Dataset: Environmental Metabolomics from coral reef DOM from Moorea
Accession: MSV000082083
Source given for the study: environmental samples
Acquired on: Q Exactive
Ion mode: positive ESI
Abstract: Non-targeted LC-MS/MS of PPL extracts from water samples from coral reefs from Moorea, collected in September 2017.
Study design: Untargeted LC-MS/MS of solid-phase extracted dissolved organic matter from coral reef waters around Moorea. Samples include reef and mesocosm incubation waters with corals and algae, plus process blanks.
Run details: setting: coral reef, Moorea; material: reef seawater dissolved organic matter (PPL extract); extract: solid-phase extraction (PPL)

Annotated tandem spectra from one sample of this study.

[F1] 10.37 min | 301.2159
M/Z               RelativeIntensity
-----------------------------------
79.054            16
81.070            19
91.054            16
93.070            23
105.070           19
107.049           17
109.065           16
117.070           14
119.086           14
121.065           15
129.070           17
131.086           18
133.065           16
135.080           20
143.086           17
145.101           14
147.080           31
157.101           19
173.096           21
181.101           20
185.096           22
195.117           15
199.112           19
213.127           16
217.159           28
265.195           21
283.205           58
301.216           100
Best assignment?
Ion formula C20H29O2+; adduct and structure open. Confidence 1.00.
Assigned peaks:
- m/z 301.216 C20H29O2+ precursor
- m/z 283.205 C20H27O+ (H2O lost)
- m/z 265.195 C20H25+ (2 H2O lost)
- m/z 217.159 C15H21O+ (C5H8O lost)
- m/z 213.127 C15H17O+ (C5H12O lost)
- m/z 199.112 C14H15O+
- m/z 185.096 C13H13O+
- m/z 173.096 C12H13O+
- m/z 157.101 C12H13+
- m/z 147.080 C10H11O+
- m/z 145.101 C11H13+
- m/z 143.086 C11H11+
- m/z 135.080 C9H11O+
- m/z 133.065 C9H9O+
- m/z 131.086 C10H11+
- m/z 129.070 C10H9+
- m/z 121.065 C8H9O+
- m/z 119.086 C9H11+
- m/z 117.070 C9H9+
- m/z 109.065 C7H9O+
- m/z 107.049 C7H7O+
- m/z 105.070 C8H9+
- m/z 93.070 C7H9+
- m/z 91.054 C7H7+
- m/z 81.070 C6H9+
- m/z 79.054 C6H7+

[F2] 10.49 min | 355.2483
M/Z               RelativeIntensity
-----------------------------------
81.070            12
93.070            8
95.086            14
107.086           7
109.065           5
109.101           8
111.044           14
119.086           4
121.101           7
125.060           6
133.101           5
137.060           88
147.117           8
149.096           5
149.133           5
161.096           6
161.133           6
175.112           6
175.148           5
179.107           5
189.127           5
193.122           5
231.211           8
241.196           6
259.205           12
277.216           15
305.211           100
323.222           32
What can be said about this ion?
Ion C20H35O5+, likely [M+H]+ of C20H34O5; structure open. Confidence 0.94.
Assigned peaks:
- m/z 323.222 C19H31O4+ (CH4O lost)
- m/z 305.211 C19H29O3+ (CH6O2 lost)
- m/z 277.216 C18H29O2+ (C2H6O3 lost)
- m/z 259.205 C18H27O+ (C2H8O4 lost)
- m/z 241.196 C18H25+
- m/z 231.211 C17H27+
- m/z 193.122 C12H17O2+
- m/z 189.127 C13H17O+
- m/z 179.107 C11H15O2+
- m/z 175.148 C13H19+
- m/z 175.112 C12H15O+
- m/z 161.133 C12H17+
- m/z 161.096 C11H13O+
- m/z 149.133 C11H17+
- m/z 149.096 C10H13O+
- m/z 147.117 C11H15+
- m/z 137.060 C8H9O2+
- m/z 133.101 C10H13+
- m/z 125.060 C7H9O2+
- m/z 121.101 C9H13+
- m/z 119.086 C9H11+
- m/z 111.044 C6H7O2+
- m/z 109.101 C8H13+
- m/z 109.065 C7H9O+
- m/z 107.086 C8H11+
- m/z 95.086 C7H11+
- m/z 93.070 C7H9+
- m/z 81.070 C6H9+

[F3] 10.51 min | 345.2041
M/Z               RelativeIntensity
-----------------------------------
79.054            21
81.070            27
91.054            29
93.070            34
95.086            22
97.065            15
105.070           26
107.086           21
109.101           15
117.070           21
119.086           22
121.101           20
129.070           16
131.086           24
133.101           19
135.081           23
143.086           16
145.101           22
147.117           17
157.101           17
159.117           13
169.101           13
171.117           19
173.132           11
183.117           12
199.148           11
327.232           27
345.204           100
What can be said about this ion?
Ion formula C21H29O4+; adduct and structure open. Confidence 1.00.
Assigned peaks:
- m/z 345.204 C21H29O4+ precursor
- m/z 199.148 C15H19+
- m/z 183.117 C14H15+
- m/z 173.132 C13H17+
- m/z 171.117 C13H15+
- m/z 169.101 C13H13+
- m/z 159.117 C12H15+
- m/z 157.101 C12H13+
- m/z 147.117 C11H15+
- m/z 145.101 C11H13+
- m/z 143.086 C11H11+
- m/z 135.081 C9H11O+
- m/z 133.101 C10H13+
- m/z 131.086 C10H11+
- m/z 129.070 C10H9+
- m/z 121.101 C9H13+
- m/z 119.086 C9H11+
- m/z 117.070 C9H9+
- m/z 109.101 C8H13+
- m/z 107.086 C8H11+
- m/z 105.070 C8H9+
- m/z 97.065 C6H9O+
- m/z 95.086 C7H11+
- m/z 93.070 C7H9+
- m/z 91.054 C7H7+
- m/z 81.070 C6H9+
- m/z 79.054 C6H7+

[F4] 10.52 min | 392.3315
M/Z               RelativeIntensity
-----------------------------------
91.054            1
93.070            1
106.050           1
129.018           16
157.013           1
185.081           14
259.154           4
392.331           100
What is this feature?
Unassigned.

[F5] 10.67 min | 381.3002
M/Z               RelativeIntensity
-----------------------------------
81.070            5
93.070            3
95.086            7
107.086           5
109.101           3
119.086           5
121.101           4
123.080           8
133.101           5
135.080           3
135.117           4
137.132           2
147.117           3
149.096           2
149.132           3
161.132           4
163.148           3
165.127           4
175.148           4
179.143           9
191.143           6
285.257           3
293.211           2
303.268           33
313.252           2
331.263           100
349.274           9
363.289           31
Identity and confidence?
Ion formula C23H41O4+; adduct and structure open. Confidence 1.00.
Assigned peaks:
- m/z 363.289 C23H39O3+ (H2O lost)
- m/z 349.274 C22H37O3+ (CH4O lost)
- m/z 331.263 C22H35O2+ (CH6O2 lost)
- m/z 303.268 C21H35O+ (C2H6O3 lost)
- m/z 191.143 C13H19O+
- m/z 179.143 C12H19O+
- m/z 161.132 C12H17+
- m/z 133.101 C10H13+
- m/z 123.080 C8H11O+
- m/z 121.101 C9H13+
- m/z 119.086 C9H11+
- m/z 107.086 C8H11+
- m/z 95.086 C7H11+
- m/z 81.070 C6H9+

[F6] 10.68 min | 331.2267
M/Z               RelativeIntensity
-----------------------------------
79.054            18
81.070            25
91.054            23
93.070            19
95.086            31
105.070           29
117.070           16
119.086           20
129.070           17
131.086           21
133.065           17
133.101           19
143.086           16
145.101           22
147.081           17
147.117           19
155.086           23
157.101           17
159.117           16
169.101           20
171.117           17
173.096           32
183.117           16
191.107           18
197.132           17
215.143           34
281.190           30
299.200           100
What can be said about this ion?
Ion formula C21H31O3+; adduct and structure open. Confidence 1.00.
Assigned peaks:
- m/z 299.200 C20H27O2+ (CH4O lost)
- m/z 281.190 C20H25O+ (CH6O2 lost)
- m/z 215.143 C15H19O+
- m/z 197.132 C15H17+
- m/z 191.107 C12H15O2+
- m/z 183.117 C14H15+
- m/z 173.096 C12H13O+
- m/z 171.117 C13H15+
- m/z 169.101 C13H13+
- m/z 159.117 C12H15+
- m/z 157.101 C12H13+
- m/z 155.086 C12H11+
- m/z 147.117 C11H15+
- m/z 147.081 C10H11O+
- m/z 145.101 C11H13+
- m/z 143.086 C11H11+
- m/z 133.101 C10H13+
- m/z 133.065 C9H9O+
- m/z 131.086 C10H11+
- m/z 129.070 C10H9+
- m/z 119.086 C9H11+
- m/z 117.070 C9H9+
- m/z 105.070 C8H9+
- m/z 95.086 C7H11+
- m/z 93.070 C7H9+
- m/z 91.054 C7H7+
- m/z 81.070 C6H9+
- m/z 79.054 C6H7+

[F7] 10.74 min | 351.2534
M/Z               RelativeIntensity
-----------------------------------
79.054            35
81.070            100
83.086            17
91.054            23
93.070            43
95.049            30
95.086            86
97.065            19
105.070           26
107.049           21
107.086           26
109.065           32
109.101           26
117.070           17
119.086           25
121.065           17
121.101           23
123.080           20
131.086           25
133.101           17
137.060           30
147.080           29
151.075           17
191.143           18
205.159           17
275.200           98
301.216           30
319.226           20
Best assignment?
Ion formula C21H35O4+; adduct and structure open. Confidence 1.00.
Assigned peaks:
- m/z 319.226 C20H31O3+ (CH4O lost)
- m/z 301.216 C20H29O2+ (CH6O2 lost)
- m/z 275.200 C18H27O2+ (C3H8O2 lost)
- m/z 205.159 C14H21O+
- m/z 191.143 C13H19O+
- m/z 151.075 C9H11O2+
- m/z 147.080 C10H11O+
- m/z 137.060 C8H9O2+
- m/z 133.101 C10H13+
- m/z 131.086 C10H11+
- m/z 123.080 C8H11O+
- m/z 121.101 C9H13+
- m/z 121.065 C8H9O+
- m/z 119.086 C9H11+
- m/z 117.070 C9H9+
- m/z 109.101 C8H13+
- m/z 109.065 C7H9O+
- m/z 107.086 C8H11+
- m/z 107.049 C7H7O+
- m/z 105.070 C8H9+
- m/z 97.065 C6H9O+
- m/z 95.086 C7H11+
- m/z 95.049 C6H7O+
- m/z 93.070 C7H9+
- m/z 91.054 C7H7+
- m/z 83.086 C6H11+
- m/z 81.070 C6H9+
- m/z 79.054 C6H7+

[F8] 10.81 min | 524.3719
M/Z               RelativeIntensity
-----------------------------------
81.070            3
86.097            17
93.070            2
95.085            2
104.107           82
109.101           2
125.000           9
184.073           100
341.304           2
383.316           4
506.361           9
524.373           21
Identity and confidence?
[M+H]+ of LPC 18:0, C26H54NO7P (rule-based lipid annotation). Branching and the place of the chain on the backbone are not determined.
Assigned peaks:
- m/z 524.373 C26H55NO7P+ precursor
- m/z 506.361 C26H53NO6P+ (H2O lost)
- m/z 184.073 C5H15NO4P+
- m/z 125.000 C2H6O4P+
- m/z 104.107 C5H14NO+
- m/z 86.097 C5H12N+

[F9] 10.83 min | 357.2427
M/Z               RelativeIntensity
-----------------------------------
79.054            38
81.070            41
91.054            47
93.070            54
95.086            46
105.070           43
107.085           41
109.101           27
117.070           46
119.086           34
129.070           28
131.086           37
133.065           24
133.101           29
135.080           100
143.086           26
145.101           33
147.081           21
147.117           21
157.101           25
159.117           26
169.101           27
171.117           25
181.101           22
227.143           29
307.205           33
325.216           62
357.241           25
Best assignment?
Ion formula C23H33O3+; adduct and structure open. Confidence 0.99.
Assigned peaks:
- m/z 357.241 C23H33O3+ precursor
- m/z 325.216 C22H29O2+ (CH4O lost)
- m/z 307.205 C22H27O+ (CH6O2 lost)
- m/z 227.143 C16H19O+
- m/z 181.101 C14H13+
- m/z 171.117 C13H15+
- m/z 169.101 C13H13+
- m/z 159.117 C12H15+
- m/z 157.101 C12H13+
- m/z 147.117 C11H15+
- m/z 147.081 C10H11O+
- m/z 145.101 C11H13+
- m/z 143.086 C11H11+
- m/z 135.080 C9H11O+
- m/z 133.101 C10H13+
- m/z 133.065 C9H9O+
- m/z 131.086 C10H11+
- m/z 129.070 C10H9+
- m/z 119.086 C9H11+
- m/z 117.070 C9H9+
- m/z 109.101 C8H13+
- m/z 107.085 C8H11+
- m/z 105.070 C8H9+
- m/z 95.086 C7H11+
- m/z 93.070 C7H9+
- m/z 91.054 C7H7+
- m/z 81.070 C6H9+
- m/z 79.054 C6H7+

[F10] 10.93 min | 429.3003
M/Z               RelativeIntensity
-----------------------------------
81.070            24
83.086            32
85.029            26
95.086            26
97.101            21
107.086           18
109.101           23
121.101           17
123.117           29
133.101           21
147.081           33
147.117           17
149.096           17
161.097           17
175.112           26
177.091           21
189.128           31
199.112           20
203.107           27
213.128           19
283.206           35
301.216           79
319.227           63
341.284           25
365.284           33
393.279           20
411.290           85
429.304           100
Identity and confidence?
Not annotated.

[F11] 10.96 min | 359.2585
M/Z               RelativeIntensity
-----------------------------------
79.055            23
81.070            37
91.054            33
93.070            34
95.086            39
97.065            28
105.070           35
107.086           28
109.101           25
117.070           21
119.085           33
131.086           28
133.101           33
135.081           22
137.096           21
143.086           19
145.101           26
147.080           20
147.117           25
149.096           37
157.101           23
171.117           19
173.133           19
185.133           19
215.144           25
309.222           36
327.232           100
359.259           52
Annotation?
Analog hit: Medrysone | CC(=O)C1CCC2C3CC(C)C4=CC(=O)CCC4(C)C3C(O)CC12C | [M+H]+ | delta +14.0157 | +CH2. Formula C23H34O3, [M+H]+. The link is tentative.
Assigned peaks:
- m/z 359.259 C23H35O3+ precursor
- m/z 327.232 C22H31O2+ (CH4O lost)
- m/z 309.222 C22H29O+ (CH6O2 lost)
- m/z 185.133 C14H17+
- m/z 173.133 C13H17+
- m/z 171.117 C13H15+
- m/z 157.101 C12H13+
- m/z 149.096 C10H13O+
- m/z 147.117 C11H15+
- m/z 145.101 C11H13+
- m/z 143.086 C11H11+
- m/z 137.096 C9H13O+
- m/z 135.081 C9H11O+
- m/z 133.101 C10H13+
- m/z 131.086 C10H11+
- m/z 119.085 C9H11+
- m/z 117.070 C9H9+
- m/z 109.101 C8H13+
- m/z 107.086 C8H11+
- m/z 105.070 C8H9+
- m/z 97.065 C6H9O+
- m/z 95.086 C7H11+
- m/z 93.070 C7H9+
- m/z 91.054 C7H7+
- m/z 81.070 C6H9+
- m/z 79.055 C6H7+

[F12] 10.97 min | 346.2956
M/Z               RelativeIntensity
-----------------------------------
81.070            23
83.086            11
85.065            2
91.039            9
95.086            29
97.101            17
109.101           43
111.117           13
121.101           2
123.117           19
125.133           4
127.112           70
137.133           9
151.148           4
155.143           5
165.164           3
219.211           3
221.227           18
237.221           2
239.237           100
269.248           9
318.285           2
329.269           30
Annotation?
Ion formula probably C19H40NO4+. Confidence 0.88.
Assigned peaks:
- m/z 329.269 C19H37O4+ (NH3 lost)
- m/z 269.248 C17H33O2+ (C2H7NO2 lost)
- m/z 239.237 C16H31O+
- m/z 221.227 C16H29+
- m/z 155.143 C10H19O+
- m/z 137.133 C10H17+
- m/z 127.112 C8H15O+
- m/z 123.117 C9H15+
- m/z 111.117 C8H15+
- m/z 109.101 C8H13+
- m/z 97.101 C7H13+
- m/z 95.086 C7H11+
- m/z 91.039 C3H7O3+
- m/z 83.086 C6H11+
- m/z 81.070 C6H9+

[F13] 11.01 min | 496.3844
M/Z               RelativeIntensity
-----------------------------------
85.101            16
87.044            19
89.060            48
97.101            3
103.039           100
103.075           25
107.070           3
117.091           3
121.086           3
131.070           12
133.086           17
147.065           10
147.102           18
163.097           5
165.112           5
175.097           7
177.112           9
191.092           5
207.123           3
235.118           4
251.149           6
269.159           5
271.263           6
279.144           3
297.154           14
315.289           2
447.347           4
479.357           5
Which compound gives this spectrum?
Ion C25H54NO8+, likely [M+NH4]+ of C25H50O8; structure open. Likely class: Carboxylic acids and derivatives. Confidence 0.99.
Assigned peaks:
- m/z 479.357 C25H51O8+ (NH3 lost)
- m/z 297.154 C12H25O8+
- m/z 271.263 C17H35O2+
- m/z 269.159 C11H25O7+
- m/z 251.149 C11H23O6+
- m/z 191.092 C8H15O5+
- m/z 177.112 C8H17O4+
- m/z 175.097 C8H15O4+
- m/z 165.112 C7H17O4+
- m/z 163.097 C7H15O4+
- m/z 147.102 C7H15O3+
- m/z 147.065 C6H11O4+
- m/z 133.086 C6H13O3+
- m/z 131.070 C6H11O3+
- m/z 103.075 C5H11O2+
- m/z 103.039 C4H7O3+
- m/z 89.060 C4H9O2+
- m/z 87.044 C4H7O2+
- m/z 85.101 C6H13+
Possible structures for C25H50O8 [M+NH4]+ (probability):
- CCCCCCCCCCCCCOCCOCCOCCOCCOCCOCC(=O)O 0.28
- none of these 0.72

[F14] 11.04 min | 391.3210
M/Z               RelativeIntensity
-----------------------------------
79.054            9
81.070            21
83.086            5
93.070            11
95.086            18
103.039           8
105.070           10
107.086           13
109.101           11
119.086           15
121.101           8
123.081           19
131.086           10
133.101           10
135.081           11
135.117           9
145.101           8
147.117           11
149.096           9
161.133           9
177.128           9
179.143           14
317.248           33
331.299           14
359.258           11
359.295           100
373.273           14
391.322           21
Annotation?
Ion formula C25H43O3+; adduct and structure open. Confidence 0.96.
Assigned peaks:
- m/z 391.322 C25H43O3+ precursor
- m/z 359.295 C24H39O2+ (CH4O lost)
- m/z 331.299 C23H39O+ (C2H4O2 lost)
- m/z 317.248 C21H33O2+ (C4H10O lost)
- m/z 179.143 C12H19O+
- m/z 177.128 C12H17O+
- m/z 161.133 C12H17+
- m/z 149.096 C10H13O+
- m/z 147.117 C11H15+
- m/z 145.101 C11H13+
- m/z 135.117 C10H15+
- m/z 135.081 C9H11O+
- m/z 133.101 C10H13+
- m/z 131.086 C10H11+
- m/z 123.081 C8H11O+
- m/z 121.101 C9H13+
- m/z 119.086 C9H11+
- m/z 109.101 C8H13+
- m/z 107.086 C8H11+
- m/z 105.070 C8H9+
- m/z 103.039 C4H7O3+
- m/z 95.086 C7H11+
- m/z 93.070 C7H9+
- m/z 83.086 C6H11+
- m/z 81.070 C6H9+
- m/z 79.054 C6H7+

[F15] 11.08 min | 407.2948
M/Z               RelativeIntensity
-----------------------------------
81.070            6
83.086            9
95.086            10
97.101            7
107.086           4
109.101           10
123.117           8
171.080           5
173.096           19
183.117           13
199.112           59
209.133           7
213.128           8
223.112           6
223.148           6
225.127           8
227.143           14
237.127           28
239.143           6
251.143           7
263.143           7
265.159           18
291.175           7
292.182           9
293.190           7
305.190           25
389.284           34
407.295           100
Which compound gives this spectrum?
Ion formula C28H39O2+; adduct and structure open. Confidence 0.97.
Assigned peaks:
- m/z 407.295 C28H39O2+ precursor
- m/z 389.284 C28H37O+ (H2O lost)
- m/z 305.190 C22H25O+
- m/z 293.190 C21H25O+
- m/z 292.182 C21H24O+•
- m/z 291.175 C21H23O+
- m/z 265.159 C19H21O+
- m/z 263.143 C19H19O+
- m/z 251.143 C18H19O+
- m/z 239.143 C17H19O+
- m/z 237.127 C17H17O+
- m/z 227.143 C16H19O+
- m/z 225.127 C16H17O+
- m/z 223.148 C17H19+
- m/z 223.112 C16H15O+
- m/z 213.128 C15H17O+
- m/z 209.133 C16H17+
- m/z 199.112 C14H15O+
- m/z 183.117 C14H15+
- m/z 173.096 C12H13O+
- m/z 171.080 C12H11O+
- m/z 123.117 C9H15+
- m/z 109.101 C8H13+
- m/z 107.086 C8H11+
- m/z 97.101 C7H13+
- m/z 95.086 C7H11+
- m/z 83.086 C6H11+
- m/z 81.070 C6H9+

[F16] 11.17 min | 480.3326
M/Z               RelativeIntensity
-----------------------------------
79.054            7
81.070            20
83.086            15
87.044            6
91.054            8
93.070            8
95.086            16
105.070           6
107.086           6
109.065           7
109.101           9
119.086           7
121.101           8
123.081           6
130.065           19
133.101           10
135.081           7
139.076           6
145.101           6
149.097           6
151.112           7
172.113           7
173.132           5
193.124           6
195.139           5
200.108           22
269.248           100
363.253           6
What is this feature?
Ion formula C27H46NO6+; adduct and structure open. Confidence 0.96.
Assigned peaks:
- m/z 363.253 C22H35O4+
- m/z 269.248 C17H33O2+
- m/z 200.108 C13H14NO+
- m/z 195.139 C12H19O2+
- m/z 173.132 C13H17+
- m/z 172.113 C12H14N+
- m/z 151.112 C10H15O+
- m/z 149.097 C10H13O+
- m/z 145.101 C11H13+
- m/z 139.076 C8H11O2+
- m/z 135.081 C9H11O+
- m/z 133.101 C10H13+
- m/z 130.065 C9H8N+
- m/z 123.081 C8H11O+
- m/z 121.101 C9H13+
- m/z 119.086 C9H11+
- m/z 109.101 C8H13+
- m/z 109.065 C7H9O+
- m/z 107.086 C8H11+
- m/z 105.070 C8H9+
- m/z 95.086 C7H11+
- m/z 93.070 C7H9+
- m/z 91.054 C7H7+
- m/z 87.044 C4H7O2+
- m/z 83.086 C6H11+
- m/z 81.070 C6H9+
- m/z 79.054 C6H7+

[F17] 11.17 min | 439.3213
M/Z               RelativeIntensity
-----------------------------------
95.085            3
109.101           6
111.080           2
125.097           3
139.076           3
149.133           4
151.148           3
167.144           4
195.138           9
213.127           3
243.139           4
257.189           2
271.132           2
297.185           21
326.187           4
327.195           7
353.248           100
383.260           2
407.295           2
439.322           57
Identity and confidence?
Ion formula C29H43O3+; adduct and structure open. Confidence 0.97.
Assigned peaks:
- m/z 439.322 C29H43O3+ precursor
- m/z 353.248 C24H33O2+ (C5H10O lost)
- m/z 327.195 C21H27O3+
- m/z 297.185 C20H25O2+
- m/z 243.139 C16H19O2+
- m/z 195.138 C12H19O2+
- m/z 109.101 C8H13+

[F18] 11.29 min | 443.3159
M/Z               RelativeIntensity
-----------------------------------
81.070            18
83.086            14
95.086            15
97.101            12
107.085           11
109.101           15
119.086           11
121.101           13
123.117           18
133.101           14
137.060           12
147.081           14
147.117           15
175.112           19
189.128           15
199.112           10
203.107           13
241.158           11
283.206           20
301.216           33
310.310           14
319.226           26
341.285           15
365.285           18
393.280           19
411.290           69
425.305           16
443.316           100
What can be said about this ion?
Ion formula C28H43O4+; adduct and structure open. Confidence 1.00.
Assigned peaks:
- m/z 443.316 C28H43O4+ precursor
- m/z 425.305 C28H41O3+ (H2O lost)
- m/z 411.290 C27H39O3+ (CH4O lost)
- m/z 393.280 C27H37O2+ (CH6O2 lost)
- m/z 365.285 C26H37O+ (C2H6O3 lost)
- m/z 341.285 C24H37O+
- m/z 319.226 C20H31O3+
- m/z 301.216 C20H29O2+
- m/z 283.206 C20H27O+
- m/z 241.158 C17H21O+
- m/z 203.107 C13H15O2+
- m/z 199.112 C14H15O+
- m/z 189.128 C13H17O+
- m/z 175.112 C12H15O+
- m/z 147.117 C11H15+
- m/z 147.081 C10H11O+
- m/z 137.060 C8H9O2+
- m/z 133.101 C10H13+
- m/z 123.117 C9H15+
- m/z 121.101 C9H13+
- m/z 119.086 C9H11+
- m/z 109.101 C8H13+
- m/z 107.085 C8H11+
- m/z 97.101 C7H13+
- m/z 95.086 C7H11+
- m/z 83.086 C6H11+
- m/z 81.070 C6H9+

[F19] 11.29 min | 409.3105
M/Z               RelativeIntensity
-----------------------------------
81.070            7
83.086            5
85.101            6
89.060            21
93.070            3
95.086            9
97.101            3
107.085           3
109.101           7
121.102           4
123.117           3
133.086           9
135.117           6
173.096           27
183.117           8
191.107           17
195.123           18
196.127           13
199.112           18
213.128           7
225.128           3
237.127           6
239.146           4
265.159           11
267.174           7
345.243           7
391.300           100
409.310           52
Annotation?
Precursor ion composition C28H41O2+; no structure assigned.
Assigned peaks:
- m/z 409.310 C28H41O2+ precursor
- m/z 391.300 C28H39O+ (H2O lost)
- m/z 267.174 C19H23O+
- m/z 265.159 C19H21O+
- m/z 237.127 C17H17O+
- m/z 213.128 C15H17O+
- m/z 199.112 C14H15O+
- m/z 191.107 C12H15O2+
- m/z 183.117 C14H15+
- m/z 173.096 C12H13O+
- m/z 135.117 C10H15+
- m/z 121.102 C9H13+
- m/z 109.101 C8H13+
- m/z 95.086 C7H11+
- m/z 85.101 C6H13+
- m/z 83.086 C6H11+
- m/z 81.070 C6H9+

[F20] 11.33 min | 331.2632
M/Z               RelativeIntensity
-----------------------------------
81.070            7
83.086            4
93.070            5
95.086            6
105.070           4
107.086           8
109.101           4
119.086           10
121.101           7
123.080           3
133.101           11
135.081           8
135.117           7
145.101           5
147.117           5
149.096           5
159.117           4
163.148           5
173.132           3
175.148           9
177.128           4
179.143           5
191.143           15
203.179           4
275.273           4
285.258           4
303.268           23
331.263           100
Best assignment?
Ion formula C22H35O2+; adduct and structure open. Confidence 1.00.
Assigned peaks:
- m/z 331.263 C22H35O2+ precursor
- m/z 303.268 C21H35O+ (CO lost)
- m/z 285.258 C21H33+ (CH2O2 lost)
- m/z 275.273 C20H35+ (C2O2 lost)
- m/z 203.179 C15H23+
- m/z 191.143 C13H19O+
- m/z 179.143 C12H19O+
- m/z 177.128 C12H17O+
- m/z 175.148 C13H19+
- m/z 173.132 C13H17+
- m/z 163.148 C12H19+
- m/z 159.117 C12H15+
- m/z 149.096 C10H13O+
- m/z 147.117 C11H15+
- m/z 145.101 C11H13+
- m/z 135.117 C10H15+
- m/z 135.081 C9H11O+
- m/z 133.101 C10H13+
- m/z 123.080 C8H11O+
- m/z 121.101 C9H13+
- m/z 119.086 C9H11+
- m/z 109.101 C8H13+
- m/z 107.086 C8H11+
- m/z 105.070 C8H9+
- m/z 95.086 C7H11+
- m/z 93.070 C7H9+
- m/z 83.086 C6H11+
- m/z 81.070 C6H9+
